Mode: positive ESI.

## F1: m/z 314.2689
strong (>30%): 114.1278 [C7H16N+] 314.2688 [C18H36NO3+ (precursor)]
medium (5-30%): 85.9633 114.0748 115.1304 123.1204 177.1142 193.1279 200.1601 237.1541
What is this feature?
Composition C18H36NO3+; not identified further. Confidence 0.96. RT 257 s.

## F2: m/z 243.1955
strong (>30%): 81.0697 [C6H9+] 95.0853 [C7H11+] 179.1797 189.1633 [C14H21+ loss of 3 H2O] 207.1746 [C14H23O+ loss of 2 H2O]
medium (5-30%): 97.1000 [C7H13+] 109.1004 [C8H13+] 123.1171 [C9H15+] 208.1750 225.1845 [C14H25O2+ loss of H2O]
What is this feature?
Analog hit: 3-hydroxylauric acid | CCCCCCCCCC(O)CC(=O)O | [M+H]+ | delta +26.0157 | +C2H2. That gives C14H26O3 ([M+H]+). Most simply C2H2 more (two carbons and a double bond), position undetermined. The scaffold is a hypothesis. RT 332 s.

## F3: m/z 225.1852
strong (>30%): 95.0842 97.0994 123.1167 [C9H15+] 179.1783 [C13H23+ loss of CH2O2] 189.1643 [C14H21+ loss of 2 H2O] 207.1741 [C14H23O+ loss of H2O]
medium (5-30%): 81.0695 [C6H9+] 109.0999 208.1756 225.1847 [C14H25O2+ (precursor)]
What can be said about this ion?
Composition C14H25O2+; not identified further. This ion alone may not settle the call. Confidence 0.97. RT 333 s.

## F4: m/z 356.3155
strong (>30%): 247.2413 [C18H31+] 265.2517 [C18H33O+ loss of C3H9NO2] 339.2900 [C21H39O3+ loss of NH3]
medium (5-30%): 83.0843 95.0859 [C7H11+] 97.1003 [C7H13+] 109.1007 [C8H13+] 118.0862 266.2598 340.2954
What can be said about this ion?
Composition C21H42NO3+; not identified further. Confidence 0.99. RT 442 s.

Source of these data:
Sample origin: Homo sapiens
Instrument: maXis
Study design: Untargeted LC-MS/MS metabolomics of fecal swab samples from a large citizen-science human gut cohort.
Clinical group: unhealthy (not otherwise specified)
Material: feces
Extract: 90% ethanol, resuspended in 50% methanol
Dataset: AmericanGut3K dataset
